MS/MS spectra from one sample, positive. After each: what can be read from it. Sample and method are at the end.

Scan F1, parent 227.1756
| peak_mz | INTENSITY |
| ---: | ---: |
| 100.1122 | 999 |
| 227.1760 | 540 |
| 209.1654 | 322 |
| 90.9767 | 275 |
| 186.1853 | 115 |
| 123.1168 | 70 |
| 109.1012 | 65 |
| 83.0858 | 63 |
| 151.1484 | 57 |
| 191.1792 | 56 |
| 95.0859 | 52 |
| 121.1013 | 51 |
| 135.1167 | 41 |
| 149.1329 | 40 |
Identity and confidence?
Composition C12H23N2O2+; not identified further. Confidence 1.00. Elutes at 9.9 min.
Peak formulas, by exact mass: 83.0858 C6H11+ (C6H12N2O2 lost); 95.0859 C7H11+ (C5H12N2O2 lost); 100.1122 C6H14N+ (C6H9NO2 lost); 109.1012 C8H13+ (C4H10N2O2 lost); 121.1013 C9H13+ (C3H10N2O2 lost); 123.1168 C9H15+ (C3H8N2O2 lost); 135.1167 C10H15+ (C2H8N2O2 lost); 151.1484 C11H19+ (CH4N2O2 lost); 209.1654 C12H21N2O+ (H2O lost); 227.1760 C12H23N2O2+ precursor

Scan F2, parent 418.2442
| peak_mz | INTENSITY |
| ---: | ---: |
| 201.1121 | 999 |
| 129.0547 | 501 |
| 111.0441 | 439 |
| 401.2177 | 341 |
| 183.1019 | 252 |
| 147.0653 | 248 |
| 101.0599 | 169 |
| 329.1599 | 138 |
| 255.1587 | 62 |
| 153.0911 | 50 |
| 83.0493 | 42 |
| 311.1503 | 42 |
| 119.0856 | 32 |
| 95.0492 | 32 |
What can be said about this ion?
Composition C20H36NO8+; not identified further. Confidence 1.00. Elutes at 9.9 min.
Peak formulas, by exact mass: 83.0493 C5H7O+; 101.0599 C5H9O2+; 111.0441 C6H7O2+; 129.0547 C6H9O3+; 147.0653 C6H11O4+; 153.0911 C9H13O2+; 183.1019 C10H15O3+; 201.1121 C10H17O4+; 255.1587 C14H23O4+ (C6H13NO4 lost); 329.1599 C16H25O7+ (C4H11NO lost); 401.2177 C20H33O8+ (NH3 lost)

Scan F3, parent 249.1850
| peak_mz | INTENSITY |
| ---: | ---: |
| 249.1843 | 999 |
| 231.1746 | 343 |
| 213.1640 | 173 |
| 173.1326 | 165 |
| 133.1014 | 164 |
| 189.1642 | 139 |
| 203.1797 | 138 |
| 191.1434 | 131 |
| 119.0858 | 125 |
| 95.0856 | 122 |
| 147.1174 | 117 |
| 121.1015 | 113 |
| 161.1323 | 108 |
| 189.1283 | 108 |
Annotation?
Likely formula C16H24O2 ([M+H]+, ion C16H25O2+). Confidence 0.77. Elutes at 10.0 min.
Peak formulas, by exact mass: 95.0856 C7H11+ (C9H14O2 lost); 119.0858 C9H11+ (C7H14O2 lost); 121.1015 C9H13+ (C7H12O2 lost); 133.1014 C10H13+ (C6H12O2 lost); 147.1174 C11H15+ (C5H10O2 lost); 161.1323 C12H17+ (C4H8O2 lost); 173.1326 C13H17+ (C3H8O2 lost); 189.1283 C13H17O+ (C3H8O lost); 189.1642 C14H21+ (C2H4O2 lost); 191.1434 C13H19O+ (C3H6O lost); 203.1797 C15H23+ (CH2O2 lost); 213.1640 C16H21+ (2 H2O lost); 231.1746 C16H23O+ (H2O lost); 249.1843 C16H25O2+ precursor

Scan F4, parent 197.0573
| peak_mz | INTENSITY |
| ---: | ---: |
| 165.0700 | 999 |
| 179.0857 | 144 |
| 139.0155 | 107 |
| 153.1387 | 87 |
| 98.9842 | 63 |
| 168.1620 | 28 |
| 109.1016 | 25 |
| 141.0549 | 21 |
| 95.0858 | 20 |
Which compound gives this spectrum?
Unknown. Elutes at 10.0 min.

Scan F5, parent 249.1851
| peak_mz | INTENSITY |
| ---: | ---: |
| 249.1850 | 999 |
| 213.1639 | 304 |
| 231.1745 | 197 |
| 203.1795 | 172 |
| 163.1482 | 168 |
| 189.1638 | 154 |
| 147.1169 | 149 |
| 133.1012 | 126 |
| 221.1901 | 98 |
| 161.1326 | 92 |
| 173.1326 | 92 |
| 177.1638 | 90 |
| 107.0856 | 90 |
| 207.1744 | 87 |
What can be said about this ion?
Composition C16H25O2+; not identified further. Confidence 1.00. Elutes at 10.1 min.
Peak formulas, by exact mass: 107.0856 C8H11+ (C8H14O2 lost); 133.1012 C10H13+ (C6H12O2 lost); 147.1169 C11H15+ (C5H10O2 lost); 161.1326 C12H17+ (C4H8O2 lost); 163.1482 C12H19+ (C4H6O2 lost); 173.1326 C13H17+ (C3H8O2 lost); 177.1638 C13H21+ (C3H4O2 lost); 189.1638 C14H21+ (C2H4O2 lost); 203.1795 C15H23+ (CH2O2 lost); 207.1744 C14H23O+ (C2H2O lost); 213.1639 C16H21+ (2 H2O lost); 221.1901 C15H25O+ (CO lost); 231.1745 C16H23O+ (H2O lost); 249.1850 C16H25O2+ precursor

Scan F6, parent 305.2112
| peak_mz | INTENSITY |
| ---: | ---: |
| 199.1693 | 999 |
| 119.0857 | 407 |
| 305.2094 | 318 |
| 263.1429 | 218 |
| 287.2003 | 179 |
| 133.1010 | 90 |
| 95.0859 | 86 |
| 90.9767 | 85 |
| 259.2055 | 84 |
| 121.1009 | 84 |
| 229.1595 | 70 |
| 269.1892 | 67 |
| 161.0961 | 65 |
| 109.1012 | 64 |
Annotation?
Composition C19H29O3+; not identified further. Confidence 1.00. Elutes at 10.1 min.
Peak formulas, by exact mass: 95.0859 C7H11+; 109.1012 C8H13+ (C11H16O3 lost); 119.0857 C9H11+ (C10H18O3 lost); 121.1009 C9H13+ (C10H16O3 lost); 133.1010 C10H13+ (C9H16O3 lost); 161.0961 C11H13O+ (C8H16O2 lost); 199.1693 C12H23O2+ (C7H6O lost); 229.1595 C16H21O+ (C3H8O2 lost); 259.2055 C18H27O+ (CH2O2 lost); 287.2003 C19H27O2+ (H2O lost); 305.2094 C19H29O3+ precursor

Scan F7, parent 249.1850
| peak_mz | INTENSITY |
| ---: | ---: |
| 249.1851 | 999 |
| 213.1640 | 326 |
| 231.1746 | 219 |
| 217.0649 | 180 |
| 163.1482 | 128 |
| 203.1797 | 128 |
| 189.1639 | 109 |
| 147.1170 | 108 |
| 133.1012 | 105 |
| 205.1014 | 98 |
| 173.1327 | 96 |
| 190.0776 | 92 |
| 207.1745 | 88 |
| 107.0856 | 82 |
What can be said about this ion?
Composition C16H25O2+; not identified further. Confidence 1.00. Elutes at 10.2 min.
Peak formulas, by exact mass: 107.0856 C8H11+ (C8H14O2 lost); 133.1012 C10H13+ (C6H12O2 lost); 147.1170 C11H15+ (C5H10O2 lost); 163.1482 C12H19+ (C4H6O2 lost); 173.1327 C13H17+ (C3H8O2 lost); 189.1639 C14H21+ (C2H4O2 lost); 203.1797 C15H23+ (CH2O2 lost); 207.1745 C14H23O+ (C2H2O lost); 213.1640 C16H21+ (2 H2O lost); 231.1746 C16H23O+ (H2O lost); 249.1851 C16H25O2+ precursor

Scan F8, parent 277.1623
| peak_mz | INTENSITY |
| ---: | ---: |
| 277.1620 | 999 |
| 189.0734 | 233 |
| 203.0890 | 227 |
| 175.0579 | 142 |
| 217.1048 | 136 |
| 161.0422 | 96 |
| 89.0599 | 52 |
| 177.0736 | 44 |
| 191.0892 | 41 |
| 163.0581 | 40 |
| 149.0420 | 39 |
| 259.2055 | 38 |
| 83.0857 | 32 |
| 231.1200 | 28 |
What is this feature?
Composition C17H25OS+; not identified further. Confidence 0.91. Elutes at 10.2 min.
Peak formulas, by exact mass: 83.0857 C6H11+ (C11H14OS lost); 149.0420 C9H9S+ (C8H16O lost); 161.0422 C10H9S+ (C7H16O lost); 163.0581 C10H11S+ (C7H14O lost); 175.0579 C11H11S+ (C6H14O lost); 177.0736 C11H13S+ (C6H12O lost); 189.0734 C12H13S+ (C5H12O lost); 191.0892 C12H15S+ (C5H10O lost); 203.0890 C13H15S+ (C4H10O lost); 217.1048 C14H17S+ (C3H8O lost); 231.1200 C15H19S+ (C2H6O lost); 277.1620 C17H25OS+ precursor

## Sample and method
Source given for the study: environmental samples
Instrument: Q Exactive
Setting: coral reef
Material: reef water dissolved organic matter
Title: Moorea2021 Diel PearlJam Recharge
